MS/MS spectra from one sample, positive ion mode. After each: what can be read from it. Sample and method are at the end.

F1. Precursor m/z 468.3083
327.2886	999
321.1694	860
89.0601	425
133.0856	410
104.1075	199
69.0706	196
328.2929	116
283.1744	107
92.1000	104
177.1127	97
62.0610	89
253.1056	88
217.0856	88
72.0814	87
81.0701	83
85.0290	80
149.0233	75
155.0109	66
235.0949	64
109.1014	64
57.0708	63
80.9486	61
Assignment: lysophosphatidylethanolamine; LPE 17:0; C22H46NO7P; [M+H]+. The spectrum gives chain length, not branching or attachment site. tR 18.0 min.
Peak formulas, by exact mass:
m/z 57.0708 C4H9+
m/z 62.0610 C2H8NO+
m/z 69.0706 C5H9+
m/z 72.0814 C4H10N+
m/z 81.0701 C6H9+
m/z 85.0290 C4H5O2+
m/z 89.0601 C4H9O2+
m/z 109.1014 C8H13+
m/z 133.0856 C6H13O3+
m/z 149.0233 C8H5O3+
m/z 155.0109 C3H8O5P+
m/z 177.1127 C8H17O4+
m/z 217.0856 C13H13O3+

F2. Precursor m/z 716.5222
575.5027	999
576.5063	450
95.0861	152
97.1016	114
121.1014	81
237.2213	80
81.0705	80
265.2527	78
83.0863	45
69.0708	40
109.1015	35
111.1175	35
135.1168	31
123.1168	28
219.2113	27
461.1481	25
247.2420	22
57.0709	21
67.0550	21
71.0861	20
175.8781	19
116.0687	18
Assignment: phosphatidylethanolamine; PE 34:2; C39H74NO8P; [M+H]+. Only the total of carbons and double bonds is known. tR 18.0 min.
Peak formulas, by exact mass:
m/z 81.0705 C6H9+
m/z 83.0863 C6H11+
m/z 95.0861 C7H11+
m/z 97.1016 C7H13+
m/z 121.1014 C9H13+
m/z 237.2213 C16H29O+
m/z 265.2527 C18H33O+

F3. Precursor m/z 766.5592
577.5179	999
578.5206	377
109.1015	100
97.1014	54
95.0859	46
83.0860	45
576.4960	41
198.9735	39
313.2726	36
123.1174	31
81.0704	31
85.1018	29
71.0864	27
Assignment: [M+NH4]+ of PG 34:1, C40H77O10P (rule-based lipid annotation). tR 18.1 min.
Peak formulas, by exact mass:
m/z 83.0860 C6H11+
m/z 95.0859 C7H11+
m/z 97.1014 C7H13+
m/z 109.1015 C8H13+

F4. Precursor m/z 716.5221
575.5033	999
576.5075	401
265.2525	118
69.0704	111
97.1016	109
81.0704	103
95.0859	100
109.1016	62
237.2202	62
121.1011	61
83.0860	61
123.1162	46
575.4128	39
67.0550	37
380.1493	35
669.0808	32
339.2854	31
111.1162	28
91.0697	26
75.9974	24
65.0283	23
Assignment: Fragments are those of a phosphatidylethanolamine. Mass fits PE 34:2, C39H74NO8P, as [M+H]+. Sum composition; the individual chains are not resolved. tR 18.2 min.
Peak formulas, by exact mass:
m/z 69.0704 C5H9+
m/z 81.0704 C6H9+
m/z 83.0860 C6H11+
m/z 95.0859 C7H11+
m/z 97.1016 C7H13+
m/z 109.1016 C8H13+
m/z 121.1011 C9H13+
m/z 123.1162 C9H15+
m/z 265.2525 C18H33O+
m/z 575.5033 C37H67O4+

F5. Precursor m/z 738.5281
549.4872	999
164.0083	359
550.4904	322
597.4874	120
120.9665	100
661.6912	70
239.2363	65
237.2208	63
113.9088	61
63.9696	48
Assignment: phosphatidylglycerol (or its isomer BMP); PG 32:1; C38H73O10P; [M+NH4]+. tR 18.3 min.
Peak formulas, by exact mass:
m/z 549.4872 C35H65O4+
m/z 597.4874 C32H70O7P+

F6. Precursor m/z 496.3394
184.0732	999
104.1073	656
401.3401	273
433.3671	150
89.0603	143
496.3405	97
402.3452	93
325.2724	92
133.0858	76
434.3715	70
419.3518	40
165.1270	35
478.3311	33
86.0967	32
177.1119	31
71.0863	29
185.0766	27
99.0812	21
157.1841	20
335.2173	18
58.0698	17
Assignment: LPC 16:0, C24H50NO7P, [M+H]+; lysophosphatidylcholine by its class-specific fragments. tR 18.3 min.
Peak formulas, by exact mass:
m/z 104.1073 C5H14NO+
m/z 184.0732 C5H15NO4P+
m/z 496.3405 C24H51NO7P+ precursor

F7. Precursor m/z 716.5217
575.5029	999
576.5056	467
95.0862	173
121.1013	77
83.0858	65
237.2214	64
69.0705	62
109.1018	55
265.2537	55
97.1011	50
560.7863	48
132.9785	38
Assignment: Fragments are those of a phosphatidylethanolamine. Mass fits PE 34:2, C39H74NO8P, as [M+H]+. tR 18.4 min.
Peak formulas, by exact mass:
m/z 69.0705 C5H9+
m/z 83.0858 C6H11+
m/z 95.0862 C7H11+
m/z 97.1011 C7H13+
m/z 109.1018 C8H13+
m/z 121.1013 C9H13+
m/z 237.2214 C16H29O+
m/z 265.2537 C18H33O+
m/z 575.5029 C37H67O4+

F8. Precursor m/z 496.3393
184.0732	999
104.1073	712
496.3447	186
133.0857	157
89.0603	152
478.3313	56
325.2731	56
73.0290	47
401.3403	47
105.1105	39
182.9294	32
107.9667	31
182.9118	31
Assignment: Level 3: LPC 16:0 | C24H50NO7P | [M+H]+. tR 18.5 min.
Peak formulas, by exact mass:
m/z 73.0290 C3H5O2+
m/z 104.1073 C5H14NO+
m/z 184.0732 C5H15NO4P+
m/z 478.3313 C24H49NO6P+
m/z 496.3447 C24H51NO7P+ precursor

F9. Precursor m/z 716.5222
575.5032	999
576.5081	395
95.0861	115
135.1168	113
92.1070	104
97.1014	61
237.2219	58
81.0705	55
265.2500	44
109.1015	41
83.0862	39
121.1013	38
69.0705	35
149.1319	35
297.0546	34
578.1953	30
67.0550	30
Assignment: Fragments are those of a phosphatidylethanolamine. Mass fits PE 34:2, C39H74NO8P, as [M+H]+. tR 18.6 min.
Peak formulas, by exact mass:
m/z 81.0705 C6H9+
m/z 95.0861 C7H11+
m/z 97.1014 C7H13+
m/z 109.1015 C8H13+
m/z 135.1168 C10H15+
m/z 237.2219 C16H29O+
m/z 575.5032 C37H67O4+

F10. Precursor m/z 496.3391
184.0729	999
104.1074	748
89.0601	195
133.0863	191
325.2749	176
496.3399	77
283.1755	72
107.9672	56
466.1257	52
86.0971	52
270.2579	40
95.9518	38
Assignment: Lipid: LPC 16:0 (C24H50NO7P, [M+H]+). tR 18.7 min.
Peak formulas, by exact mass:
m/z 86.0971 C5H12N+
m/z 104.1074 C5H14NO+
m/z 184.0729 C5H15NO4P+
m/z 325.2749 C20H37O3+
m/z 496.3399 C24H51NO7P+ precursor

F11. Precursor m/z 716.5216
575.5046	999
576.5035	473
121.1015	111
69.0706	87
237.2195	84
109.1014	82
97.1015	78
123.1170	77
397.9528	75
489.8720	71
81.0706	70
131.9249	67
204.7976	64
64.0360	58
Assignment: Lipid: PE 34:2 (C39H74NO8P, [M+H]+). tR 18.9 min.
Peak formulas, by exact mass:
m/z 69.0706 C5H9+
m/z 81.0706 C6H9+
m/z 97.1015 C7H13+
m/z 109.1014 C8H13+
m/z 121.1015 C9H13+
m/z 123.1170 C9H15+
m/z 575.5046 C37H67O4+

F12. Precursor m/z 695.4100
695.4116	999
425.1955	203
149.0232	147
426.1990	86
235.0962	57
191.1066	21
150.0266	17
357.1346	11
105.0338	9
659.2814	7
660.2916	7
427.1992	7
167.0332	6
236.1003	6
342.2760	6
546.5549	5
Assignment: No annotation. tR 19.1 min.

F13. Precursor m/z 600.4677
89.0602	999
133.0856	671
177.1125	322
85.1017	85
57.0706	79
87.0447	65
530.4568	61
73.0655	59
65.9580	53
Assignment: Polidocanol, C30H62O10, [M+NH4]+, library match (level 2). SMILES C(COCCOCCOCCOCCOCCCCCCCCCCCC)OCCOCCOCCOCCO Branching and double-bond position are not determined by this spectrum. tR 19.3 min.
Peak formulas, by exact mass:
m/z 57.0706 C4H9+
m/z 73.0655 C4H9O+
m/z 85.1017 C6H13+
m/z 89.0602 C4H9O2+
m/z 133.0856 C6H13O3+
m/z 177.1125 C8H17O4+

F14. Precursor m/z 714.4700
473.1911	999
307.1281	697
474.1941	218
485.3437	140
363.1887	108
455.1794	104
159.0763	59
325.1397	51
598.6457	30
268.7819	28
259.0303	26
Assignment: Unassigned. tR 19.7 min.

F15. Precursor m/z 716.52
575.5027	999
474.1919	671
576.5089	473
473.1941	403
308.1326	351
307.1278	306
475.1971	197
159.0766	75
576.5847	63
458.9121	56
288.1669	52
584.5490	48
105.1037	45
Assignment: Lipid: PE 34:2 (C39H74NO8P, [M+H]+). tR 19.8 min.

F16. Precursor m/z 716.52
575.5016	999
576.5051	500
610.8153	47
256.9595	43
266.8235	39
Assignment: [M+H]+ of PE 34:2, C39H74NO8P (rule-based lipid annotation). Only the total of carbons and double bonds is known. tR 20.0 min.

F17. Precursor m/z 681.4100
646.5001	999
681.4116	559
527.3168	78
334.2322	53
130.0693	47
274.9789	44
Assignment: Not annotated. tR 20.3 min.

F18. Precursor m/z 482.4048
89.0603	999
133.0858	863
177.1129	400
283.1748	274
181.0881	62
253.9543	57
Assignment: Unknown. tR 21.3 min.

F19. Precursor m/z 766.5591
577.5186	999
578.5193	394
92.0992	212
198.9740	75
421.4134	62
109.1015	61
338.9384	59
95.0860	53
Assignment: Fragments are those of a phosphatidylglycerol (or its isomer BMP). Mass fits PG 34:1, C40H77O10P, as [M+NH4]+. Sum composition; the individual chains are not resolved. tR 22.4 min.
Peak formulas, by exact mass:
m/z 95.0860 C7H11+
m/z 109.1015 C8H13+
m/z 577.5186 C37H69O4+

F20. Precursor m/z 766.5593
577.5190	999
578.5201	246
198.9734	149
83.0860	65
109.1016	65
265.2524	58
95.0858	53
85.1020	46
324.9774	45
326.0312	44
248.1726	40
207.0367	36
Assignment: Level 3: PG 34:1 | C40H77O10P | [M+NH4]+. Sum composition; the individual chains are not resolved. tR 22.8 min.
Peak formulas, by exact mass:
m/z 83.0860 C6H11+
m/z 85.1020 C6H13+
m/z 95.0858 C7H11+
m/z 109.1016 C8H13+
m/z 265.2524 C18H33O+
m/z 577.5190 C37H69O4+

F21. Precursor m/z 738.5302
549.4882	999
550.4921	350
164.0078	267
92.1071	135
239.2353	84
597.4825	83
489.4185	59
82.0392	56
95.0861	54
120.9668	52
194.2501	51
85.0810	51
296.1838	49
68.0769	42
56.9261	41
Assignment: phosphatidylglycerol (or its isomer BMP); PG 32:1; C38H73O10P; [M+NH4]+. Only the total of carbons and double bonds is known. tR 23.0 min.
Peak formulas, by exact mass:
m/z 95.0861 C7H11+
m/z 549.4882 C35H65O4+

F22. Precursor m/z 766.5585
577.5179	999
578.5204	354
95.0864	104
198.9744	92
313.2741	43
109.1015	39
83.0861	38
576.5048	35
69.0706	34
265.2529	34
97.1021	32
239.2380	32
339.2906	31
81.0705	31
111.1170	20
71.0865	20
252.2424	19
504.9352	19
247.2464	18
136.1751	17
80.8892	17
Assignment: [M+NH4]+ of PG 34:1, C40H77O10P (rule-based lipid annotation). tR 23.1 min.
Peak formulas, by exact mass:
m/z 95.0864 C7H11+
m/z 313.2741 C19H37O3+

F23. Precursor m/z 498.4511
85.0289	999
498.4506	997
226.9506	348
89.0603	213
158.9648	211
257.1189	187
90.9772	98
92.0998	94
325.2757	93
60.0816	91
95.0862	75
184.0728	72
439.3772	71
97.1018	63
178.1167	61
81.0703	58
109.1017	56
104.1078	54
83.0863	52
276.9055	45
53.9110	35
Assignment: [M+H]+ of CAR 23:0, C30H59NO4 (rule-based lipid annotation). The spectrum gives chain length, not branching or attachment site. tR 23.1 min.
Peak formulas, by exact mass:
m/z 60.0816 C3H10N+
m/z 81.0703 C6H9+
m/z 83.0863 C6H11+
m/z 85.0289 C4H5O2+
m/z 95.0862 C7H11+
m/z 97.1018 C7H13+
m/z 104.1078 C5H14NO+
m/z 109.1017 C8H13+
m/z 325.2757 C20H37O3+
m/z 498.4506 C30H60NO4+ precursor

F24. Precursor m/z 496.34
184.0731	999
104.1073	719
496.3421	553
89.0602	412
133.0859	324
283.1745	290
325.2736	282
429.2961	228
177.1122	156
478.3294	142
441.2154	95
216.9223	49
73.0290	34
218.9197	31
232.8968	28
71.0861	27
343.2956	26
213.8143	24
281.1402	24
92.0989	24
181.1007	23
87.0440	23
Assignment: lysophosphatidylcholine; LPC 16:0; C24H50NO7P; [M+H]+. tR 23.2 min.
Peak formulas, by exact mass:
m/z 104.1073 C5H14NO+
m/z 184.0731 C5H15NO4P+
m/z 325.2736 C20H37O3+
m/z 478.3294 C24H49NO6P+
m/z 496.3421 C24H51NO7P+ precursor

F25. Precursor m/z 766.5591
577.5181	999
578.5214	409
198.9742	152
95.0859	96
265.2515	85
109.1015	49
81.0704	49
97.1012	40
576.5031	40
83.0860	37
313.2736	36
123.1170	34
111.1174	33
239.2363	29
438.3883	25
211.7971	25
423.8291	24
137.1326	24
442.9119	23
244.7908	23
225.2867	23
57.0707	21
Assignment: phosphatidylglycerol (or its isomer BMP); PG 34:1; C40H77O10P; [M+NH4]+. Sum composition; the individual chains are not resolved. tR 23.2 min.
Peak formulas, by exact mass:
m/z 81.0704 C6H9+
m/z 95.0859 C7H11+
m/z 97.1012 C7H13+
m/z 109.1015 C8H13+

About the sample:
Organism or sample type: Theonella swinhoei
Acquired on: Q Exactive
Preparation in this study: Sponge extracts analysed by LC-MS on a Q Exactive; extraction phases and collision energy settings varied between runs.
Material: sponge tissue
Study: Theonella swinhoei (white chemotype)
